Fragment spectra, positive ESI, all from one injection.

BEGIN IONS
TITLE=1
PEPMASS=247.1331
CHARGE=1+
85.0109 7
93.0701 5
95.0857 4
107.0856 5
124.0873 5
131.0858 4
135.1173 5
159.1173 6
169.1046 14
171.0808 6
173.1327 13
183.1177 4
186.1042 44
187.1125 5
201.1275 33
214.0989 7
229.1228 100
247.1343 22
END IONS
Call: Ion formula C15H19O3+; adduct and structure open. Retention 10.3 min.
Peak assignments: 93.0701: C7H9+ (loss of C8H10O3); 107.0856: C8H11+ (loss of C7H8O3); 131.0858: C10H11+ (loss of C5H8O3); 135.1173: C10H15+ (loss of C5H4O3); 159.1173: C12H15+ (loss of C3H4O3); 171.0808: C12H11O+ (loss of C3H8O2); 173.1327: C13H17+ (loss of C2H2O3); 183.1177: C14H15+ (loss of CH2O2 + H2O); 186.1042: C13H14O+•; 187.1125: C13H15O+ (loss of C2H4O2); 201.1275: C14H17O+ (loss of CH2O2); 229.1228: C15H17O2+ (loss of H2O); 247.1343: C15H19O3+ precursor

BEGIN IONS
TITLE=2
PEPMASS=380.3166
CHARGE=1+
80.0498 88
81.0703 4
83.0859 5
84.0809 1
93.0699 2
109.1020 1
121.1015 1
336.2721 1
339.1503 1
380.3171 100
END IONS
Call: Ion formula probably C23H42NO3+. Retention 10.2 min.
Peak assignments: 80.0498: C5H6N+; 81.0703: C6H9+; 83.0859: C6H11+; 380.3171: C23H42NO3+ precursor

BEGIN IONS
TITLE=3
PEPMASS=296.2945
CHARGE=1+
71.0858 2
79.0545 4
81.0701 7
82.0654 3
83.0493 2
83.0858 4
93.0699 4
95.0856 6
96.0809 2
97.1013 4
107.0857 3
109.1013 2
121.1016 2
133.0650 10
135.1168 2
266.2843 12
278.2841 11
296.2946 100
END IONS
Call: Ion formula C19H38NO+; adduct and structure open. Retention 10.3 min.
Peak assignments: 71.0858: C5H11+; 79.0545: C6H7+; 81.0701: C6H9+; 82.0654: C5H8N+; 83.0493: C5H7O+; 83.0858: C6H11+; 93.0699: C7H9+; 95.0856: C7H11+; 96.0809: C6H10N+; 97.1013: C7H13+ (loss of C12H25NO); 107.0857: C8H11+ (loss of C11H27NO); 109.1013: C8H13+ (loss of C11H25NO); 121.1016: C9H13+ (loss of C10H25NO); 135.1168: C10H15+ (loss of C9H23NO); 266.2843: C18H36N+ (loss of CH2O); 278.2841: C19H36N+ (loss of H2O); 296.2946: C19H38NO+ precursor

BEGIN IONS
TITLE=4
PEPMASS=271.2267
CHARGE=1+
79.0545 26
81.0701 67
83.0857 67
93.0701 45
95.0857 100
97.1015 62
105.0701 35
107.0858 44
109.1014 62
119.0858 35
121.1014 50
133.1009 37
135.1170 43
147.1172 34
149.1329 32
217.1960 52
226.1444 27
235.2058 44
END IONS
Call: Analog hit: 8-hydroxy-8-(3-octyloxiran-2-yl)octanoic acid | CCCCCCCCC1OC1C(O)CCCCCCC(=O)O | [M+H]+ | delta -44.0262 | -C2H4O. Likely C16H30O3, observed as [M+H]+. Treat the relationship as a lead only. Retention 10.2 min.
Peak assignments: 79.0545: C6H7+ (loss of C10H24O3); 81.0701: C6H9+ (loss of C10H22O3); 83.0857: C6H11+ (loss of C10H20O3); 93.0701: C7H9+ (loss of C9H22O3); 95.0857: C7H11+ (loss of C9H20O3); 97.1015: C7H13+ (loss of C9H18O3); 105.0701: C8H9+ (loss of C8H22O3); 107.0858: C8H11+ (loss of C8H20O3); 109.1014: C8H13+ (loss of C8H18O3); 119.0858: C9H11+ (loss of C7H20O3); 121.1014: C9H13+ (loss of C7H18O3); 135.1170: C10H15+ (loss of C6H16O3); 147.1172: C11H15+ (loss of C5H16O3); 149.1329: C11H17+ (loss of C5H14O3); 217.1960: C16H25+ (loss of 3 H2O); 235.2058: C16H27O+ (loss of 2 H2O)

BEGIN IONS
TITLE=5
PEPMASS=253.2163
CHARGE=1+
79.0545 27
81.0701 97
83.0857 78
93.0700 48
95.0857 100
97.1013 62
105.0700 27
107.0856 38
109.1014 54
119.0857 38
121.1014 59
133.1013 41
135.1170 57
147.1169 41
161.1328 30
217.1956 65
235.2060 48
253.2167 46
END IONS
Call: Ion formula C16H29O2+; adduct and structure open. Likely class: Fatty Acyls. Retention 10.2 min.
Peak assignments: 79.0545: C6H7+ (loss of C10H22O2); 81.0701: C6H9+ (loss of C10H20O2); 83.0857: C6H11+ (loss of C10H18O2); 93.0700: C7H9+ (loss of C9H20O2); 95.0857: C7H11+ (loss of C9H18O2); 97.1013: C7H13+ (loss of C9H16O2); 105.0700: C8H9+ (loss of C8H20O2); 107.0856: C8H11+ (loss of C8H18O2); 109.1014: C8H13+ (loss of C8H16O2); 119.0857: C9H11+ (loss of C7H18O2); 121.1014: C9H13+ (loss of C7H16O2); 133.1013: C10H13+ (loss of C6H16O2); 135.1170: C10H15+ (loss of C6H14O2); 217.1956: C16H25+ (loss of 2 H2O); 235.2060: C16H27O+ (loss of H2O); 253.2167: C16H29O2+ precursor

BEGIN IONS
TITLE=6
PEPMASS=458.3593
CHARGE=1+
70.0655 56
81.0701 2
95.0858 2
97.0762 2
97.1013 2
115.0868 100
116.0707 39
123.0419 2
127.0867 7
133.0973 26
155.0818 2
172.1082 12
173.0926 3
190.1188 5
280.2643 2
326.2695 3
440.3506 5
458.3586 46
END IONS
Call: Ion C24H48N3O5+, likely [M+H]+ of C24H47N3O5; structure open. Likely class: Carboxylic acids and derivatives. Retention 10.1 min.
Peak assignments: 70.0655: C4H8N+; 115.0868: C5H11N2O+; 116.0707: C5H10NO2+; 127.0867: C6H11N2O+; 133.0973: C5H13N2O2+; 172.1082: C7H14N3O2+; 190.1188: C7H16N3O3+; 440.3506: C24H46N3O4+ (loss of H2O); 458.3586: C24H48N3O5+ precursor
Possible structures for C24H47N3O5 [M+H]+ (probability): 0.22 CCCCCCCCCCCCCCC(O)CC(=O)NCC(=O)NC(CCCN)C(=O)O (in silico); 0.78 other

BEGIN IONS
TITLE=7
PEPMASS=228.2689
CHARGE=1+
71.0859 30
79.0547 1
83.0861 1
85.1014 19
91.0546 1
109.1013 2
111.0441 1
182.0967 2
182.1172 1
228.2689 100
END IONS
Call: Ion formula C15H34N+; adduct and structure open. Likely class: Organonitrogen compounds. Retention 10.2 min.
Peak assignments: 71.0859: C5H11+ (loss of C10H23N); 85.1014: C6H13+ (loss of C9H21N); 228.2689: C15H34N+ precursor

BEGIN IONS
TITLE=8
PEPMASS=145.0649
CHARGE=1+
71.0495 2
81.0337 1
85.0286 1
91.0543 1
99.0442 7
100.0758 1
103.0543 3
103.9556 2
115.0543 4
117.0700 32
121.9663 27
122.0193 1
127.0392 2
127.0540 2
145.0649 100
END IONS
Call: Ion formula C10H9O+; adduct and structure open. Retention 10.3 min.
Peak assignments: 91.0543: C7H7+ (loss of C3H2O); 103.0543: C8H7+ (loss of C2H2O); 115.0543: C9H7+ (loss of CH2O); 117.0700: C9H9+ (loss of CO); 127.0540: C10H7+ (loss of H2O); 145.0649: C10H9O+ precursor

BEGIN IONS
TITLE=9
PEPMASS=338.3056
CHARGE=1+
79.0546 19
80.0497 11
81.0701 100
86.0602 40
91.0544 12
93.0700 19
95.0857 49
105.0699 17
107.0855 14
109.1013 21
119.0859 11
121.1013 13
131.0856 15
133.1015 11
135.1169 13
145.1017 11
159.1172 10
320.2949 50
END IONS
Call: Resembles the [M+H]+ spectrum of FA 20:2 (m/z 309.2788); the precursor differs by +CH3N. Formula C21H39NO2, [M+H]+. The link is tentative. Retention 10.4 min.
Peak assignments: 79.0546: C6H7+; 81.0701: C6H9+; 91.0544: C7H7+; 93.0700: C7H9+; 95.0857: C7H11+; 105.0699: C8H9+; 107.0855: C8H11+; 109.1013: C8H13+; 119.0859: C9H11+; 121.1013: C9H13+; 133.1015: C10H13+; 135.1169: C10H15+; 320.2949: C21H38NO+ (loss of H2O)

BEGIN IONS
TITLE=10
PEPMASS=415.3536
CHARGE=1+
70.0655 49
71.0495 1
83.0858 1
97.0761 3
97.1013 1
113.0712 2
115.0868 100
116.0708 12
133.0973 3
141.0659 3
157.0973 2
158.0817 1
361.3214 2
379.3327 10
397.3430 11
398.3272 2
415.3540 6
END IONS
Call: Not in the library, but it fragments like 3-hydroxyhexadecanoyl ornithine (CCCCCCCCCCCCCC(O)CC(=O)NC(CCCN)C(=O)O) offset by +28.0313 = +C2H4. Likely C23H46N2O4, observed as [M+H]+. The formula is firmer than the structure. Retention 10.5 min.
Peak assignments: 70.0655: C4H8N+; 83.0858: C6H11+; 97.1013: C7H13+; 113.0712: C5H9N2O+; 115.0868: C5H11N2O+; 116.0708: C5H10NO2+; 133.0973: C5H13N2O2+; 379.3327: C23H43N2O2+ (loss of 2 H2O); 397.3430: C23H45N2O3+ (loss of H2O); 415.3540: C23H47N2O4+ precursor

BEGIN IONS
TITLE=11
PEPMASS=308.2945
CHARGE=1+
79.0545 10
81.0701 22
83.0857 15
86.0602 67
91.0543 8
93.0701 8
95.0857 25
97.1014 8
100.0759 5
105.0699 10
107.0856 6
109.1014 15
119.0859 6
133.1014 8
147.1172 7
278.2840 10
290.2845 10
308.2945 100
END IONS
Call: Ion formula C20H38NO+; adduct and structure open. Retention 10.2 min.
Peak assignments: 79.0545: C6H7+; 81.0701: C6H9+; 83.0857: C6H11+; 86.0602: C4H8NO+; 91.0543: C7H7+; 93.0701: C7H9+; 95.0857: C7H11+; 97.1014: C7H13+; 100.0759: C5H10NO+; 105.0699: C8H9+; 107.0856: C8H11+; 109.1014: C8H13+ (loss of C12H25NO); 119.0859: C9H11+ (loss of C11H27NO); 133.1014: C10H13+ (loss of C10H25NO); 147.1172: C11H15+ (loss of C9H23NO); 278.2840: C19H36N+ (loss of CH2O); 290.2845: C20H36N+ (loss of H2O); 308.2945: C20H38NO+ precursor

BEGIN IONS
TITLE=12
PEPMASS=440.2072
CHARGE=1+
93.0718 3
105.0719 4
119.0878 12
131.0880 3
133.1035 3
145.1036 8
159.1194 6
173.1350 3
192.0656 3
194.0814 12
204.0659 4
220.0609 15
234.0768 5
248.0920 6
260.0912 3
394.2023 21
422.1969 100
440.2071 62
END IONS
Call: Ion formula C25H30NO6+; adduct and structure open. Retention 10.9 min.
Peak assignments: 194.0814: C10H12NO3+; 220.0609: C11H10NO4+; 234.0768: C12H12NO4+; 248.0920: C13H14NO4+ (loss of C12H16O2); 394.2023: C24H28NO4+ (loss of CH2O2); 422.1969: C25H28NO5+ (loss of H2O); 440.2071: C25H30NO6+ precursor

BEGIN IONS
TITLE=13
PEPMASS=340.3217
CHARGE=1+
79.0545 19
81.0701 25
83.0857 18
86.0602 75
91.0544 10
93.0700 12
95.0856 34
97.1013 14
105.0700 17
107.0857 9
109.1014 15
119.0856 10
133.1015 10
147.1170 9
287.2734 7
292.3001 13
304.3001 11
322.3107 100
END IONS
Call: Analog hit: SPB 17:1;O2 | [M+H]+ | delta +54.0470 | +C4H6. Ion C21H42NO2+, neutral C21H41NO2. The formula is firmer than the structure. Retention 10.6 min.
Peak assignments: 79.0545: C6H7+; 81.0701: C6H9+; 83.0857: C6H11+; 86.0602: C4H8NO+; 91.0544: C7H7+; 93.0700: C7H9+; 95.0856: C7H11+; 97.1013: C7H13+; 105.0700: C8H9+; 107.0857: C8H11+; 109.1014: C8H13+; 133.1015: C10H13+; 147.1170: C11H15+ (loss of C10H27NO2); 292.3001: C20H38N+ (loss of CH4O2); 304.3001: C21H38N+ (loss of 2 H2O); 322.3107: C21H40NO+ (loss of H2O)

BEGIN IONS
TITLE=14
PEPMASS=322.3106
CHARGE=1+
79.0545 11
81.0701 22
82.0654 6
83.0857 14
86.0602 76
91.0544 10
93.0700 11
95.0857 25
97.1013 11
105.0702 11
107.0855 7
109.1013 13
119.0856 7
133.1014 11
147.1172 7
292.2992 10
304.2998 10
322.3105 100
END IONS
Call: Ion formula C21H40NO+; adduct and structure open. Retention 10.6 min.
Peak assignments: 79.0545: C6H7+; 81.0701: C6H9+; 82.0654: C5H8N+; 83.0857: C6H11+; 86.0602: C4H8NO+; 91.0544: C7H7+; 93.0700: C7H9+; 95.0857: C7H11+; 97.1013: C7H13+; 105.0702: C8H9+; 107.0855: C8H11+; 109.1013: C8H13+; 119.0856: C9H11+; 133.1014: C10H13+ (loss of C11H27NO); 147.1172: C11H15+ (loss of C10H25NO); 292.2992: C20H38N+ (loss of CH2O); 304.2998: C21H38N+ (loss of H2O); 322.3105: C21H40NO+ precursor

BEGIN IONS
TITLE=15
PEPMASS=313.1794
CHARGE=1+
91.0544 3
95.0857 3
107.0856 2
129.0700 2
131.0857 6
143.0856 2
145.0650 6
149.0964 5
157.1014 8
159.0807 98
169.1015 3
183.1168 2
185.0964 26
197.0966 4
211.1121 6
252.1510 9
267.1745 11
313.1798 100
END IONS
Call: Ion formula C20H25O3+; adduct and structure open. Likely class: Prenol lipids. Retention 10.3 min.
Peak assignments: 131.0857: C10H11+ (loss of C10H14O3); 145.0650: C10H9O+ (loss of C10H16O2); 149.0964: C10H13O+ (loss of C10H12O2); 157.1014: C12H13+ (loss of C8H12O3); 159.0807: C11H11O+ (loss of C9H14O2); 185.0964: C13H13O+ (loss of C7H12O2); 197.0966: C14H13O+ (loss of C6H12O2); 211.1121: C15H15O+ (loss of C5H10O2); 267.1745: C19H23O+ (loss of CH2O2); 313.1798: C20H25O3+ precursor

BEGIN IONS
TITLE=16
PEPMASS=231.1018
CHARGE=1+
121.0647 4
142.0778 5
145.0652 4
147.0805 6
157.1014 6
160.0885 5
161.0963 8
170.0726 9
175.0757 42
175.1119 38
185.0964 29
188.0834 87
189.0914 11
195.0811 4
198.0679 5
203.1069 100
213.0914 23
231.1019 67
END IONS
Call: Ion formula C14H15O3+; adduct and structure open. Retention 10.6 min.
Peak assignments: 121.0647: C8H9O+ (loss of C6H6O2); 147.0805: C10H11O+ (loss of C4H4O2); 157.1014: C12H13+ (loss of C2H2O3); 161.0963: C11H13O+ (loss of C3H2O2); 175.0757: C11H11O2+ (loss of C3H4O); 175.1119: C12H15O+ (loss of C2O2); 185.0964: C13H13O+ (loss of CH2O2); 188.0834: C12H12O2+•; 189.0914: C12H13O2+ (loss of C2H2O); 195.0811: C14H11O+ (loss of 2 H2O); 203.1069: C13H15O2+ (loss of CO); 213.0914: C14H13O2+ (loss of H2O); 231.1019: C14H15O3+ precursor

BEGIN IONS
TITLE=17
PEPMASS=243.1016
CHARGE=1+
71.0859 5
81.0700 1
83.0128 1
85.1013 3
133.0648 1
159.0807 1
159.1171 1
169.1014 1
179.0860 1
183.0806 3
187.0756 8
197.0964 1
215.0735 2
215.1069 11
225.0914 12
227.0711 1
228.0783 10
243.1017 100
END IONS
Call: Ion formula C15H15O3+; adduct and structure open. Retention 10.8 min.
Peak assignments: 81.0700: C6H9+ (loss of C9H6O3); 83.0128: C4H3O2+ (loss of C11H12O); 133.0648: C9H9O+ (loss of C6H6O2); 159.0807: C11H11O+ (loss of C4H4O2); 159.1171: C12H15+ (loss of C3O3); 169.1014: C13H13+ (loss of C2H2O3); 179.0860: C14H11+ (loss of CH2O2 + H2O); 183.0806: C13H11O+ (loss of C2H4O2); 187.0756: C12H11O2+ (loss of C3H4O); 197.0964: C14H13O+ (loss of CH2O2); 215.1069: C14H15O2+ (loss of CO); 225.0914: C15H13O2+ (loss of H2O); 227.0711: C14H11O3+ (loss of CH4); 228.0783: C14H12O3+•; 243.1017: C15H15O3+ precursor

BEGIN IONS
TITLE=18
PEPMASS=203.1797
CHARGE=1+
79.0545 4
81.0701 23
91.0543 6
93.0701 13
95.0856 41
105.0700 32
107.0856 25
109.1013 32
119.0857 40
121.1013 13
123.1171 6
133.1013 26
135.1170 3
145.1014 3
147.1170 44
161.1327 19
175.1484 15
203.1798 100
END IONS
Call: Ion formula C15H23+; adduct and structure open. Retention 10.5 min.
Peak assignments: 79.0545: C6H7+ (loss of C9H16); 81.0701: C6H9+ (loss of C9H14); 91.0543: C7H7+ (loss of C8H16); 93.0701: C7H9+ (loss of C8H14); 95.0856: C7H11+ (loss of C8H12); 105.0700: C8H9+ (loss of C7H14); 107.0856: C8H11+ (loss of C7H12); 109.1013: C8H13+ (loss of C7H10); 119.0857: C9H11+ (loss of C6H12); 121.1013: C9H13+ (loss of C6H10); 123.1171: C9H15+ (loss of C6H8); 133.1013: C10H13+ (loss of C5H10); 135.1170: C10H15+ (loss of C5H8); 145.1014: C11H13+ (loss of C4H10); 147.1170: C11H15+ (loss of C4H8); 161.1327: C12H17+ (loss of C3H6); 175.1484: C13H19+ (loss of C2H4); 203.1798: C15H23+ precursor

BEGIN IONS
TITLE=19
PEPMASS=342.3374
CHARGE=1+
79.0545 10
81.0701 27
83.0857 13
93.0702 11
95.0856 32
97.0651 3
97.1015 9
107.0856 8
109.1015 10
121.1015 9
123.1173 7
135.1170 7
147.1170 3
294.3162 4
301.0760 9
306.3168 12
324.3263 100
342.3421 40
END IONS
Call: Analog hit: SPB 17:1;O2 | [M+H]+ | delta +56.0626 | +C4H8. Likely C21H43NO2, observed as [M+H]+. The link is tentative. Retention 10.7 min.
Peak assignments: 79.0545: C6H7+; 81.0701: C6H9+; 83.0857: C6H11+; 93.0702: C7H9+; 95.0856: C7H11+; 97.0651: C6H9O+; 97.1015: C7H13+; 107.0856: C8H11+; 109.1015: C8H13+; 121.1015: C9H13+; 123.1173: C9H15+; 135.1170: C10H15+; 147.1170: C11H15+ (loss of C10H29NO2); 294.3162: C20H40N+ (loss of CH4O2); 306.3168: C21H40N+ (loss of 2 H2O); 324.3263: C21H42NO+ (loss of H2O)

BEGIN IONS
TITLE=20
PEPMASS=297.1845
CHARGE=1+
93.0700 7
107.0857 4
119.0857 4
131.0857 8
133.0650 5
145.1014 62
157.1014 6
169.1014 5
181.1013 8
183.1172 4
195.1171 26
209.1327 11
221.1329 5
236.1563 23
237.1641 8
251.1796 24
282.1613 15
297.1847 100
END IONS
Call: Ion formula C20H25O2+; adduct and structure open. Likely class: Prenol lipids. Retention 10.2 min.
Peak assignments: 93.0700: C7H9+; 107.0857: C8H11+ (loss of C12H14O2); 119.0857: C9H11+ (loss of C11H14O2); 131.0857: C10H11+ (loss of C10H14O2); 133.0650: C9H9O+ (loss of C11H16O); 145.1014: C11H13+ (loss of C9H12O2); 157.1014: C12H13+ (loss of C8H12O2); 169.1014: C13H13+ (loss of C7H12O2); 181.1013: C14H13+ (loss of C6H12O2); 183.1172: C14H15+ (loss of C6H10O2); 195.1171: C15H15+ (loss of C5H10O2); 209.1327: C16H17+ (loss of C4H8O2); 221.1329: C17H17+ (loss of C3H8O2); 236.1563: C18H20+•; 237.1641: C18H21+ (loss of C2H4O2); 251.1796: C19H23+ (loss of CH2O2); 282.1613: C19H22O2+•; 297.1847: C20H25O2+ precursor

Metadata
Organism: Solanum lycopersicum
Acquired on: Q Exactive
Run details: method: Scherzo column, positive ESI, Q Exactive; extract: moist swab (50% ethanol); material: Surface
Dataset: Tomato Endophyte Positive Mode
